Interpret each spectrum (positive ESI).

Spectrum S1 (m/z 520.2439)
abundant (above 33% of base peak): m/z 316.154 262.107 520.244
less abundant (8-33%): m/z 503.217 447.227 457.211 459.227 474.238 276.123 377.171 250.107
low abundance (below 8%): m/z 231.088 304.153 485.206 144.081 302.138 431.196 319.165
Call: Fragment formulas: 503.217 C29H31N2O6+, 447.227 C27H31N2O4+, 316.154 C18H22NO4+, 262.107 C14H16NO4+. C29H34N3O6+; most likely C29H33N3O6 as [M+H]+. No structure assigned. Estimated probability 0.98. It comes off at 6.2 min.

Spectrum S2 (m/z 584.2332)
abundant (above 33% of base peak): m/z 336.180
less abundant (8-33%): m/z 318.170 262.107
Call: C27H38NO13+; most likely C27H37NO13 as [M+H]+. No structure assigned. Estimated probability 0.95. It comes off at 6.2 min.
Chance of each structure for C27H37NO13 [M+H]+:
COc1ccc2c(OC)c(CC(OC3OC(COC(=O)CC(=O)O)C(O)C(O)C3O)C(C)C)c(=O)n(C)c2c1OC (in silico): 0.15
other: 0.85

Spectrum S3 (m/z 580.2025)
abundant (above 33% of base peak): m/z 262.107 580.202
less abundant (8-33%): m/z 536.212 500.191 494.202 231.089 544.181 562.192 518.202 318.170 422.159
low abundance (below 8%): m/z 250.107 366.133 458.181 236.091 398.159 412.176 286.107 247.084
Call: Best ion formula, uncertain: C27H34NO13+. Estimated probability 0.79. It comes off at 6.3 min.

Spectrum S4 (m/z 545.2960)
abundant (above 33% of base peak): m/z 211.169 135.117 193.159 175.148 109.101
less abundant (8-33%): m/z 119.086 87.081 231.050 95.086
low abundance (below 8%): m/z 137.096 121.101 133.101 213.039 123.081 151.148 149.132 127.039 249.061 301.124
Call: Peaks explained: 211.169 C13H23O2+, 193.159 C13H21O+, 135.117 C10H15+. Composition C27H45O11+; not identified further. Class: Fatty Acyls. Estimated probability 0.97. It comes off at 6.3 min.

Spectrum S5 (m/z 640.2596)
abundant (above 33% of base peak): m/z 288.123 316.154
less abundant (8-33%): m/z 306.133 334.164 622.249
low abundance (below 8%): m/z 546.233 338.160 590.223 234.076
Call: Best ion formula, uncertain: C30H42NO14+. Estimated probability 0.73. It comes off at 6.4 min.

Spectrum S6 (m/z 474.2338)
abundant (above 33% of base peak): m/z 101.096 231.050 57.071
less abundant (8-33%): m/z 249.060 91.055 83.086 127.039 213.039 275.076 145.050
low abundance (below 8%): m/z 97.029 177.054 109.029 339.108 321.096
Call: C22H36NO10+; most likely C22H32O10 as [M+NH4]+. No structure assigned. Estimated probability 0.97. It comes off at 6.4 min.

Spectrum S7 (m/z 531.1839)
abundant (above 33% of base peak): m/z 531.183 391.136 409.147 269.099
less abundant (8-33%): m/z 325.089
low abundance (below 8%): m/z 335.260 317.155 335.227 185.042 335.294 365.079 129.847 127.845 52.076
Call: Composition C25H32NaO11+; not identified further. Estimated probability 0.98. It comes off at 6.7 min.

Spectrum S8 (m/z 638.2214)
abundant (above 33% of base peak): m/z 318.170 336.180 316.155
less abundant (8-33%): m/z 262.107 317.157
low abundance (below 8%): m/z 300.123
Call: No confident match or formula. It comes off at 6.8 min.

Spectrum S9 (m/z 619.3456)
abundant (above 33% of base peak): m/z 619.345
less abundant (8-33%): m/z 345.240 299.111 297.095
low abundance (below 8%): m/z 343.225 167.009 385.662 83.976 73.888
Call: C32H52NaO10+; most likely C32H52O10 as [M+Na]+. No structure assigned. Estimated probability 0.91. It comes off at 6.8 min.

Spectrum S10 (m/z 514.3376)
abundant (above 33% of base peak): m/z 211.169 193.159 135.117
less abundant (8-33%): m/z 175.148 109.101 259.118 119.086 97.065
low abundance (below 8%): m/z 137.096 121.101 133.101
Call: Main product ions: 259.118 C12H19O6+, 211.169 C13H23O2+, 193.159 C13H21O+, 175.148 C13H19+, 135.117 C10H15+, 109.101 C8H13+. C27H48NO8+; most likely C27H44O8 as [M+NH4]+. No structure assigned. Estimated probability 0.91. It comes off at 6.8 min.

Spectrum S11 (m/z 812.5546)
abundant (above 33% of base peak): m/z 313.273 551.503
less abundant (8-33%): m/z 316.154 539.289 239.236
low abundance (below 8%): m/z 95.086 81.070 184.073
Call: Assigned ions: 551.503 C35H67O4+, 316.154 C18H22NO4+, 313.273 C19H37O3+. Composition C41H82NO12S+; not identified further. Estimated probability 0.96. It comes off at 7.2 min.

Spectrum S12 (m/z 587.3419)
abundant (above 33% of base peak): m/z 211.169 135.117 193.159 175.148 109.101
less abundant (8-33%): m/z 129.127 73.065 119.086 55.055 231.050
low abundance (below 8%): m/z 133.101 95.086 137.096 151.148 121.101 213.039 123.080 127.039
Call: Assigned ions: 211.169 C13H23O2+, 193.159 C13H21O+, 175.148 C13H19+, 135.117 C10H15+. Composition C30H51O11+; not identified further. Estimated probability 0.93. It comes off at 7.4 min.

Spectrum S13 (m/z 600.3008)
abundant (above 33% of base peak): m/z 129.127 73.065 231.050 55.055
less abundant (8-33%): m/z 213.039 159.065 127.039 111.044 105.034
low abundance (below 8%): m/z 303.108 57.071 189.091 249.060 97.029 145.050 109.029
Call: C29H46NO12+; most likely C29H42O12 as [M+NH4]+. No structure assigned. Estimated probability 0.95. It comes off at 7.5 min.

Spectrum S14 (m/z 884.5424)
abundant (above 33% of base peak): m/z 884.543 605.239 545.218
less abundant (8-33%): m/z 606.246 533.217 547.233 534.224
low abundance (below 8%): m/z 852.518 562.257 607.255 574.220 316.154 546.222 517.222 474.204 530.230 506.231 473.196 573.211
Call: Not annotated. It comes off at 8.0 min.

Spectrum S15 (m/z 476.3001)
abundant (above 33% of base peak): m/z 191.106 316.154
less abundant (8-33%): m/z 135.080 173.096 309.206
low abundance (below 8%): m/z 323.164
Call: Main product ions: 316.154 C18H22NO4+, 191.106 C12H15O2+. Composition C27H42NO6+; not identified further. Estimated probability 1.00. It comes off at 8.1 min.

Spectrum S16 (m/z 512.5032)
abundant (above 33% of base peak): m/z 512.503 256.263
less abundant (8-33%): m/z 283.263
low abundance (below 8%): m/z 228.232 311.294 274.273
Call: Composition C32H66NO3+; not identified further. Estimated probability 0.99. It comes off at 8.2 min.

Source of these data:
Species: Ptelea trifoliata
Acquired on: Orbitrap Fusion
Setting: botanical garden, adult live plants
Material: leaf
Project: UM Matthaei botanical garden & Herbarium
MassIVE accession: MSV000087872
